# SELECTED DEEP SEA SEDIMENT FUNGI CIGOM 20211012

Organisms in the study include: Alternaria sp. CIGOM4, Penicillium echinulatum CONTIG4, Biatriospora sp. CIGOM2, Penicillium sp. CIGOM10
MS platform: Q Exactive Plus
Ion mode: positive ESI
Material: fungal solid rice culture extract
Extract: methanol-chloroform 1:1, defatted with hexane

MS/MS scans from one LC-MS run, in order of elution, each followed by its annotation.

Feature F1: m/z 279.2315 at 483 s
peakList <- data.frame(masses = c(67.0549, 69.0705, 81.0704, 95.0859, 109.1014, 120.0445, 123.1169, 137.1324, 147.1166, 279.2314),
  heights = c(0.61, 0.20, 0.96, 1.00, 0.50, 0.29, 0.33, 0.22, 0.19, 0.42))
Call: The ion is C18H31O2+.
Peak assignments: 67.0549: C5H7+; 69.0705: C5H9+; 81.0704: C6H9+ (loss of C12H22O2); 95.0859: C7H11+ (loss of C11H20O2); 109.1014: C8H13+ (loss of C10H18O2); 123.1169: C9H15+ (loss of C9H16O2); 137.1324: C10H17+ (loss of C8H14O2); 147.1166: C11H15+ (loss of C7H16O2); 279.2314: C18H31O2+ precursor

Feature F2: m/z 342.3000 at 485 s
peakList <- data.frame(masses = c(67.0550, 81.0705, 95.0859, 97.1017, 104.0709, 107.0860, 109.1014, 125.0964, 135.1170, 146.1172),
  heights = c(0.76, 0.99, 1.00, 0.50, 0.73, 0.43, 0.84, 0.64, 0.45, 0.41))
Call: The ion is C20H40NO3+.
Peak assignments: 67.0550: C5H7+; 81.0705: C6H9+; 95.0859: C7H11+; 97.1017: C7H13+; 107.0860: C8H11+; 109.1014: C8H13+; 125.0964: C8H13O+

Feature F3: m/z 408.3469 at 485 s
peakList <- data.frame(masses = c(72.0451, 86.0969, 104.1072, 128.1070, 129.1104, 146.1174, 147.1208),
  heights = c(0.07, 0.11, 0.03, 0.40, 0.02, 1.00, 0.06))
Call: Likely formula C25H45NO3 ([M+H]+, ion C25H46NO3+). Class: Fatty Acyls.
Peak assignments: 72.0451: C3H6NO+; 86.0969: C5H12N+; 128.1070: C7H14NO+; 146.1174: C7H16NO2+
Candidates for C25H45NO3 [M+H]+, with the chance of each: CCCCCC=CCC=CCCCCCCCC(=O)OCCCCCNC(C)=O (in silico), p=11%; something else, p=89%

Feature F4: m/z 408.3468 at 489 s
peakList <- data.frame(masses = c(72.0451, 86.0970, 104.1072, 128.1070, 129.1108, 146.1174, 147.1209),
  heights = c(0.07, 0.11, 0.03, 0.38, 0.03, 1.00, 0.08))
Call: Likely formula C25H45NO3 ([M+H]+, ion C25H46NO3+).
Peak assignments: 72.0451: C3H6NO+; 86.0970: C5H12N+; 128.1070: C7H14NO+; 146.1174: C7H16NO2+
Candidates for C25H45NO3 [M+H]+, with the chance of each: CCCCCC=CCC=CCCCCCCCC(=O)OCCCCCNC(C)=O (in silico), p=11%; something else, p=89%

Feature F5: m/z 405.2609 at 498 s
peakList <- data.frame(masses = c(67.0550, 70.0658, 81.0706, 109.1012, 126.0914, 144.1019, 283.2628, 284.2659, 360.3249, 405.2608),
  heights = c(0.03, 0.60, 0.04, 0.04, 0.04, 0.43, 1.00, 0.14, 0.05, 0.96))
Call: Unknown.

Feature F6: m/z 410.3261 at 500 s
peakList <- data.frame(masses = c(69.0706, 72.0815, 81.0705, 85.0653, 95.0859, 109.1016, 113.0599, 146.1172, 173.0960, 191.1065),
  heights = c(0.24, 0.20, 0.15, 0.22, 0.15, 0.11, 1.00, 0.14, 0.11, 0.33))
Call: The ion is C24H44NO4+.
Peak assignments: 69.0706: C5H9+; 81.0705: C6H9+; 85.0653: C5H9O+; 95.0859: C7H11+; 109.1016: C8H13+; 113.0599: C6H9O2+; 173.0960: C12H13O+; 191.1065: C12H15O2+

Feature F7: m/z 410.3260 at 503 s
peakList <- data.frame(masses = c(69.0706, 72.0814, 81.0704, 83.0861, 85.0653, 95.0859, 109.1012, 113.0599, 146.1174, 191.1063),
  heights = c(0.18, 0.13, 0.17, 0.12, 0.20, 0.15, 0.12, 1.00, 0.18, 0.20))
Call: Likely formula C24H40O4 ([M+NH4]+, ion C24H44NO4+).
Peak assignments: 69.0706: C5H9+; 81.0704: C6H9+; 83.0861: C6H11+; 85.0653: C5H9O+; 95.0859: C7H11+; 109.1012: C8H13+; 113.0599: C6H9O2+; 191.1063: C12H15O2+

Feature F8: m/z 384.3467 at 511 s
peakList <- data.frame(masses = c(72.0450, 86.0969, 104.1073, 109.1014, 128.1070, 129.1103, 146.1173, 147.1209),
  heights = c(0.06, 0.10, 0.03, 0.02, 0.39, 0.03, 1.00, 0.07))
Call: Likely formula C23H45NO3 ([M+H]+, ion C23H46NO3+).
Peak assignments: 72.0450: C3H6NO+; 86.0969: C5H12N+; 128.1070: C7H14NO+; 146.1173: C7H16NO2+

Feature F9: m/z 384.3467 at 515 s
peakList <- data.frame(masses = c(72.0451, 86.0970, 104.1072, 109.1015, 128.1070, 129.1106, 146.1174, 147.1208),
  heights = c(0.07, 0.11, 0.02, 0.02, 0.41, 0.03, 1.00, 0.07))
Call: Likely formula C23H45NO3 ([M+H]+, ion C23H46NO3+).
Peak assignments: 72.0451: C3H6NO+; 86.0970: C5H12N+; 128.1070: C7H14NO+; 146.1174: C7H16NO2+

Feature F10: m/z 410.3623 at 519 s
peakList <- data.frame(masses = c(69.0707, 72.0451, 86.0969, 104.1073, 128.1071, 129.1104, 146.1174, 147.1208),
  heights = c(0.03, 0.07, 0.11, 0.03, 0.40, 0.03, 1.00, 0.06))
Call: Likely formula C25H47NO3 ([M+H]+, ion C25H48NO3+).
Peak assignments: 72.0451: C3H6NO+; 86.0969: C5H12N+; 128.1071: C7H14NO+; 146.1174: C7H16NO2+

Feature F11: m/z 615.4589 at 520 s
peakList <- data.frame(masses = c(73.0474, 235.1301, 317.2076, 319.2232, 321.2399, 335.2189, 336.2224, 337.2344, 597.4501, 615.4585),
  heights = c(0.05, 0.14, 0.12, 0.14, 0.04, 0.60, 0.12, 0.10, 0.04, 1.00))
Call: Likely formula C36H64O6 ([M+Na]+, ion C36H64NaO6+). Class: Fatty Acyls.
Peak assignments: 235.1301: C12H20NaO3+; 321.2399: C18H34NaO3+; 335.2189: C18H32NaO4+; 597.4501: C36H62NaO5+ (loss of H2O); 615.4585: C36H64NaO6+ precursor

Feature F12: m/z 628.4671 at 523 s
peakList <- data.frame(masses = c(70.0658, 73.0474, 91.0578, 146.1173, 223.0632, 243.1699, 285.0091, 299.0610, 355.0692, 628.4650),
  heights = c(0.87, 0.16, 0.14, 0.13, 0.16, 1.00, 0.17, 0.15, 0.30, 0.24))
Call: No annotation.
